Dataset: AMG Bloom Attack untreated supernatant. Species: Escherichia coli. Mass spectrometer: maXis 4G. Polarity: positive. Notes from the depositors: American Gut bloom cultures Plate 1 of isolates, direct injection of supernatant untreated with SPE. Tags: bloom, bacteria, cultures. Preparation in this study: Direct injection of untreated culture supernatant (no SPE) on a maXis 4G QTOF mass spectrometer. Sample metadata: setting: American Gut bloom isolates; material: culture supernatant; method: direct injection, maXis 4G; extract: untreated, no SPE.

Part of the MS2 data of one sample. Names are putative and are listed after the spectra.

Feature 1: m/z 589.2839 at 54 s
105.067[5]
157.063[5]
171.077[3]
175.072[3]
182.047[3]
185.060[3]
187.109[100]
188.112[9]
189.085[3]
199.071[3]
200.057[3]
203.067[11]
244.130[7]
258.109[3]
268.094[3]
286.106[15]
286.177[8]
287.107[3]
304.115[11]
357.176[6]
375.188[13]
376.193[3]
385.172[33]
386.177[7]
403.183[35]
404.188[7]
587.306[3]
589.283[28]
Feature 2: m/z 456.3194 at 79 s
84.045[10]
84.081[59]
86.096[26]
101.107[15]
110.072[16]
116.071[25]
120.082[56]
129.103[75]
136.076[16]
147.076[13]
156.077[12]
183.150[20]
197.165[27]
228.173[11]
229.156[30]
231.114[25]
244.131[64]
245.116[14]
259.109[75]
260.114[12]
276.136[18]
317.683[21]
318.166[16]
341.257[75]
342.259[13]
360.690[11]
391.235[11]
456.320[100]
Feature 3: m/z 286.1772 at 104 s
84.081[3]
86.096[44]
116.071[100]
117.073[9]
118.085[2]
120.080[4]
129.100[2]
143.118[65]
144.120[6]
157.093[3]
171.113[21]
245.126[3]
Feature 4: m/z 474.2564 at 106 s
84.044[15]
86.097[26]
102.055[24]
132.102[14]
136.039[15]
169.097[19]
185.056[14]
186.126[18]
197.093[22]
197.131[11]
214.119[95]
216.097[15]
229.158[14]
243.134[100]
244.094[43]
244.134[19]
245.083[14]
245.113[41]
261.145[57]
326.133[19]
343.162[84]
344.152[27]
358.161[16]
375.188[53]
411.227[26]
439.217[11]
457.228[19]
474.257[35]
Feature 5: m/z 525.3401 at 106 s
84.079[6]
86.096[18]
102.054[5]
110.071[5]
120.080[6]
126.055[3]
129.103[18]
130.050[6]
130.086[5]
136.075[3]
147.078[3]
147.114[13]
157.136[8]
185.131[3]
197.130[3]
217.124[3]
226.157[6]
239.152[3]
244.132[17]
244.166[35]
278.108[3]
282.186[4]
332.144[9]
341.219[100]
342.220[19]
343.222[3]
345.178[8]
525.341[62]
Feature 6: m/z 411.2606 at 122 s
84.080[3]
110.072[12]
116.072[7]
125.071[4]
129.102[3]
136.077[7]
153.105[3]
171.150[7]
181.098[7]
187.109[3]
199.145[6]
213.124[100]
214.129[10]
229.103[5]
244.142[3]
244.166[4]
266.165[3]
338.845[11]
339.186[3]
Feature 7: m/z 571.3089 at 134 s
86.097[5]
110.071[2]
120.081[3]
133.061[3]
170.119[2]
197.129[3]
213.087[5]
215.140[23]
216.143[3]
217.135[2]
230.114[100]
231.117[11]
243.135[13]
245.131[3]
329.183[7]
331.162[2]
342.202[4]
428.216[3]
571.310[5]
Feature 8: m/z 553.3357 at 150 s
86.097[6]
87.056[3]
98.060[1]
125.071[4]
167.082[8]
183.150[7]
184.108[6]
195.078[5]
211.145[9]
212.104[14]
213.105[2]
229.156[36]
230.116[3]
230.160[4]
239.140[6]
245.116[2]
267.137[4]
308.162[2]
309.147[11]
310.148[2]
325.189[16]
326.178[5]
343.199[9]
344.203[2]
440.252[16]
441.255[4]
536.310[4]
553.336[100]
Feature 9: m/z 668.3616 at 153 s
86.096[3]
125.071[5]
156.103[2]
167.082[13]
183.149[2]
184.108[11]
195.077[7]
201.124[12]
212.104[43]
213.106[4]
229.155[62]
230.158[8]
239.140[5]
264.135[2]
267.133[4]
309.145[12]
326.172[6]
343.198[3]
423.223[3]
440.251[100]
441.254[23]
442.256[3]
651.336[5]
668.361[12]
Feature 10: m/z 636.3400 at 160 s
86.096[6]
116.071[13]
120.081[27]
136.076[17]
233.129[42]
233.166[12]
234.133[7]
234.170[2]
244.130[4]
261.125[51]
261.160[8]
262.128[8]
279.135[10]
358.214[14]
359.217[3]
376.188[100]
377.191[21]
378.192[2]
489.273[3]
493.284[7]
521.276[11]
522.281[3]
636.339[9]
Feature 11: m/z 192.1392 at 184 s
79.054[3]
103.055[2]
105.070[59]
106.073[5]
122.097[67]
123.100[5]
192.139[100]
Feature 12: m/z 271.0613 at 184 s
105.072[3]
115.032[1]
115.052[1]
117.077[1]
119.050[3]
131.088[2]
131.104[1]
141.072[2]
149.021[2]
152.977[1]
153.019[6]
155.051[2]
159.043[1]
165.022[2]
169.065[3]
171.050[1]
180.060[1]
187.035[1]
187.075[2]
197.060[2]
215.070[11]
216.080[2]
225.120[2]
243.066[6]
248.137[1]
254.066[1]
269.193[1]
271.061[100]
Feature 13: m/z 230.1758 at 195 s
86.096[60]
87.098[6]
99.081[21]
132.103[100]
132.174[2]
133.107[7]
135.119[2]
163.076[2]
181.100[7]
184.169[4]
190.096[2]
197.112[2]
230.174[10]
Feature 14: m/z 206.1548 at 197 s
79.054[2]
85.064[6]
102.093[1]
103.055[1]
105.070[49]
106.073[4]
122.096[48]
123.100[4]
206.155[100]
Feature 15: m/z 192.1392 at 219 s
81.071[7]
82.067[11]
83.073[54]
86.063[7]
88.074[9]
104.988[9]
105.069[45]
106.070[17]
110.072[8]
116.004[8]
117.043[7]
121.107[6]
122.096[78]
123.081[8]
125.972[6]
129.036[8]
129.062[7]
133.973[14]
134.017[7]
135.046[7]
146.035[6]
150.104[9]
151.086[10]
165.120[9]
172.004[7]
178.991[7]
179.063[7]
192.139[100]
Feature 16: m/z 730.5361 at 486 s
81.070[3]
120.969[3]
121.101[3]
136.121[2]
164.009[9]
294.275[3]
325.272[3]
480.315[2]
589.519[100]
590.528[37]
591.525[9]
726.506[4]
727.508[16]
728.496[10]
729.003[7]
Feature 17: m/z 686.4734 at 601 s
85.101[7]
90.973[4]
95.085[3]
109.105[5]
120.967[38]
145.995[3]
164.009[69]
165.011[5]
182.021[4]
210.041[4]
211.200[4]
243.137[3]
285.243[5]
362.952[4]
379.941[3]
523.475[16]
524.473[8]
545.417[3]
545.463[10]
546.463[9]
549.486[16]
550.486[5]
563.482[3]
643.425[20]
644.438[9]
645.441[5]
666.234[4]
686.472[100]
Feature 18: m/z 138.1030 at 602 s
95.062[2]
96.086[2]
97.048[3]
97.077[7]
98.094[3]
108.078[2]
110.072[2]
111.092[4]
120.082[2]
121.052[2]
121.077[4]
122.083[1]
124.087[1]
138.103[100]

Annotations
1 (589.2839): Ion C24H41N6O11+, likely [M+H]+ of C24H40N6O11; structure open. Class: Carboxylic acids and derivatives. (p = 0.90).
Chance of each structure for C24H40N6O11 [M+H]+: CC(NC(=O)C1CCCN1C(=O)C(NC(=O)C(NC(=O)C(CC(=O)O)NC(=O)C(N)CO)C(C)O)C(C)C)C(=O)O (in silico): 11% | none of these: 89%
Peaks: 589.283 C24H41N6O11+ (precursor) | 403.183 C16H27N4O8+ | 304.115 C11H18N3O7+ | 286.177 C13H24N3O4+ | 244.130 C10H18N3O4+ | 187.109 C8H15N2O3+ | 105.067 C3H9N2O2+
2 (456.3194): Ion C22H42N5O5+, likely [M+H]+ of C22H41N5O5; structure open. (p = 0.94).
Chance of each structure for C22H41N5O5 [M+H]+: CC(C)CC(NC(=O)C(NC(=O)C(N)CCCCN)C(C)C)C(=O)N1CCCC1C(=O)O (in silico): 9% | CCC(C)C(NC(=O)C(NC(=O)C(N)CCCCN)C(C)C)C(=O)N1CCCC1C(=O)O (in silico): 3% | none of these: 88%
Peaks: 456.320 C22H42N5O5+ (precursor) | 245.116 C13H15N3O2+• | 244.131 C10H18N3O4+ | 231.114 C13H15N2O2+ | 229.156 C11H21N2O3+ | 197.165 C11H21N2O+ | 183.150 C10H19N2O+ | 156.077 C6H10N3O2+ | 147.076 C5H11N2O3+ | 136.076 C8H10NO+ | 129.103 C6H13N2O+ | 120.082 C8H10N+ | 116.071 C5H10NO2+ | 101.107 C5H13N2+ | 86.096 C5H12N+ | 84.081 C5H10N+ | 84.045 C4H6NO+
3 (286.1772): Level 3: related to the [M+H]+ ion of Valylproline, CC(C)C(N)C(=O)N1CCCC1C(=O)O, with +C3H5NO (+71.0371 Da). Formula C13H23N3O4, [M+H]+. Treat the relationship as a lead only.
Peaks: 143.118 C7H15N2O+ | 118.085 C5H12NO2+ | 116.071 C5H10NO2+ | 86.096 C5H12N+ | 84.081 C5H10N+
4 (474.2564): Ion C20H36N5O8+, likely [M+H]+ of C20H35N5O8; structure open.
Peaks: 474.257 C20H36N5O8+ (precursor) | 457.228 C20H33N4O8+ loss of NH3 | 439.217 C20H31N4O7+ loss of H2O + NH3 | 411.227 C19H31N4O6+ loss of CH5NO2 | 375.188 C15H27N4O7+ loss of C5H9NO | 358.161 C15H24N3O7+ | 343.162 C14H23N4O6+ | 261.145 C11H21N2O5+ | 245.113 C10H17N2O5+ | 245.083 C15H9N4+ | 244.134 C15H18NO2+ | 244.094 C9H14N3O5+ | 243.134 C11H19N2O4+ | 216.097 C8H14N3O4+ | 214.119 C9H16N3O3+ | 197.093 C9H13N2O3+ | 185.056 C7H9N2O4+ | 169.097 C8H13N2O2+ | 136.039 C7H6NO2+ | 132.102 C6H14NO2+ | 102.055 C4H8NO2+ | 86.097 C5H12N+ | 84.044 C4H6NO+
5 (525.3401): Ion C25H45N6O6+, likely [M+H]+ of C25H44N6O6; structure open. Class: Polypeptides. (p = 0.94).
Chance of each structure for C25H44N6O6 [M+H]+: CCC(C)C(NC(=O)C(C)N)C(=O)N1CCCC1C(=O)N1CCCC1C(=O)NC(CCCCN)C(=O)O (in silico): 15% | CC(C)CC(NC(=O)C(C)N)C(=O)N1CCCC1C(=O)N1CCCC1C(=O)NC(CCCCN)C(=O)O (in silico): 9% | none of these: 76%
Peaks: 525.341 C25H45N6O6+ (precursor) | 345.178 C14H25N4O6+ | 341.219 C16H29N4O4+ | 282.186 C19H24NO+ | 244.166 C11H22N3O3+ | 147.114 C6H15N2O2+ | 130.086 C6H12NO2+ | 130.050 C5H8NO3+ | 129.103 C6H13N2O+ | 110.071 C5H8N3+ | 86.096 C5H12N+
6 (411.2606): Ion C20H35N4O5+, likely [M+H]+ of C20H34N4O5; structure open. Class: Polypeptides. (p = 0.93).
Chance of each structure for C20H34N4O5 [M+H]+: CC(C)C(N)C(=O)NC(C(=O)N1CCCC1C(=O)N1CCCC1C(=O)O)C(C)C: 20% | none of these: 80%
Peaks: 213.124 C10H17N2O3+ | 199.145 C10H19N2O2+ | 181.098 C9H13N2O2+ | 171.150 C9H19N2O+ | 116.072 C5H10NO2+ | 110.072 C5H8N3+
7 (571.3089): Ion C25H43N6O9+, likely [M+H]+ of C25H42N6O9; structure open. Class: Polypeptides.
Chance of each structure for C25H42N6O9 [M+H]+: CCC(C)C(NC(=O)C(N)CCC(=O)O)C(=O)NC(C(=O)N1CCCC1C(=O)NC(CC(N)=O)C(=O)O)C(C)C: 49% | none of these: 51%
Peaks: 571.310 C25H43N6O9+ (precursor) | 342.202 C16H28N3O5+ | 230.114 C9H16N3O4+ | 215.140 C10H19N2O3+ | 213.087 C9H13N2O4+ | 86.097 C5H12N+
8 (553.3357): Ion C26H45N6O7+, likely [M+H]+ of C26H44N6O7; structure open. (p = 0.99).
Peaks: 553.336 C26H45N6O7+ (precursor) | 536.310 C26H42N5O7+ loss of NH3 | 440.252 C20H34N5O6+ | 343.199 C15H27N4O5+ | 325.189 C15H25N4O4+ | 309.147 C15H21N2O5+ | 308.162 C15H22N3O4+ | 239.140 C12H19N2O3+ | 229.156 C11H21N2O3+ | 212.104 C9H14N3O3+ | 211.145 C11H19N2O2+ | 195.078 C9H11N2O3+ | 184.108 C8H14N3O2+ | 183.150 C10H19N2O+ | 167.082 C8H11N2O2+ | 125.071 C6H9N2O+ | 98.060 C5H8NO+ | 87.056 C3H7N2O+ | 86.097 C5H12N+
9 (668.3616): Ion C30H50N7O10+, likely [M+H]+ of C30H49N7O10; structure open. Class: Peptidomimetics.
Peaks: 668.361 C30H50N7O10+ (precursor) | 651.336 C30H47N6O10+ loss of NH3 | 239.140 C12H19N2O3+ | 229.155 C11H21N2O3+ | 212.104 C9H14N3O3+ | 201.124 C9H17N2O3+ | 195.077 C9H11N2O3+ | 184.108 C8H14N3O2+ | 167.082 C8H11N2O2+ | 125.071 C6H9N2O+
10 (636.3400): Ion C34H46N5O7+, likely [M+H]+ of C34H45N5O7; structure open.
Chance of each structure for C34H45N5O7 [M+H]+: CC(C)CC(NC(=O)C(N)Cc1ccccc1)C(=O)N1CCCC1C(=O)NC(Cc1ccc(O)cc1)C(=O)N1CCCC1C(=O)O (in silico): 6% | CCC(C)C(NC(=O)C(N)Cc1ccccc1)C(=O)N1CCCC1C(=O)NC(Cc1ccc(O)cc1)C(=O)N1CCCC1C(=O)O (in silico): 5% | none of these: 89%
Peaks: 636.339 C34H46N5O7+ (precursor) | 521.276 C29H37N4O5+ | 376.188 C19H26N3O5+ | 358.214 C20H28N3O3+ | 279.135 C14H19N2O4+ | 261.160 C15H21N2O2+ | 261.125 C14H17N2O3+ | 233.166 C14H21N2O+ | 233.129 C13H17N2O2+ | 136.076 C8H10NO+ | 120.081 C8H10N+ | 116.071 C5H10NO2+ | 86.096 C5H12N+
11 (192.1392): Ion C12H18NO+, likely [M+H]+ of C12H17NO; structure open.
Chance of each structure for C12H17NO [M+H]+: N-Phenethylisobutyramide, CC(C)C(=O)NCCc1ccccc1: 24% | C4 0 N-Acyl 2-phenylethylamine, CCCC(=O)NCCc1ccccc1: 13% | none of these: 63%
Peaks: 192.139 C12H18NO+ (precursor) | 122.097 C8H12N+ loss of C4H6O | 105.070 C8H9+ loss of C4H9NO
12 (271.0613): The ion is C15H11O5+. (p = 1.00).
Peaks: 271.061 C15H11O5+ (precursor) | 243.066 C14H11O4+ loss of CO | 215.070 C13H11O3+ loss of C2O2 | 197.060 C13H9O2+ loss of C2H2O3 | 187.075 C12H11O2+ loss of C3O3 | 169.065 C12H9O+ | 155.051 C11H7O+ | 153.019 C7H5O4+ | 119.050 C8H7O+
13 (230.1758): Ion C12H24NO3+, likely [M+H]+ of C12H23NO3; structure open. Class: Carboxylic acids and derivatives. (p = 0.98).
Peaks: 230.174 C12H24NO3+ (precursor) | 184.169 C11H22NO+ loss of CH2O2 | 132.103 C6H14NO2+ loss of C6H10O | 99.081 C6H11O+ | 86.096 C5H12N+
14 (206.1548): The ion is C13H20NO+. Class: Fatty Acyls.
Peaks: 206.155 C13H20NO+ (precursor) | 122.096 C8H12N+ loss of C5H8O | 105.070 C8H9+ | 85.064 C5H9O+ | 79.054 C6H7+
15 (192.1392): Ion C12H18NO+, likely [M+H]+ of C12H17NO; structure open. (p = 0.98).
Chance of each structure for C12H17NO [M+H]+: C4 0 N-Acyl 2-phenylethylamine, CCCC(=O)NCCc1ccccc1: 31% | N-Phenethylisobutyramide, CC(C)C(=O)NCCc1ccccc1: 14% | none of these: 55%
Peaks: 192.139 C12H18NO+ (precursor) | 150.104 C10H14O+• | 123.081 C8H11O+ loss of C4H7N | 122.096 C8H12N+ loss of C4H6O | 81.071 C6H9+
16 (730.5361): Ion C40H77NO8P+, likely [M+H]+ of C40H76NO8P; structure open. Class: Glycerophospholipids. (p = 0.98).
Peaks: 590.528 C34H73NO4P+ | 589.519 C38H69O4+
17 (686.4734): Ion C35H70NNaO8P+, likely [M+Na]+ of C35H70NO8P; structure open. Class: Glycerophospholipids. (p = 0.94).
Peaks: 686.472 C35H70NNaO8P+ (precursor) | 563.482 C32H68O5P+ | 550.486 C34H64NO4+ | 549.486 C33H66NaO4+ | 523.475 C33H63O4+ | 285.243 C17H33O3+ | 210.041 C9H8NO5+ | 164.009 C2H8NNaO4P+ | 95.085 C7H11+ | 85.101 C6H13+
18 (138.1030): The ion is C7H12N3+.
Peaks: 138.103 C7H12N3+ (precursor) | 124.087 C6H10N3+ loss of CH2 | 121.077 C7H9N2+ loss of NH3 | 111.092 C6H11N2+ loss of HCN | 110.072 C5H8N3+ loss of C2H4 | 97.077 C5H9N2+ loss of C2H3N
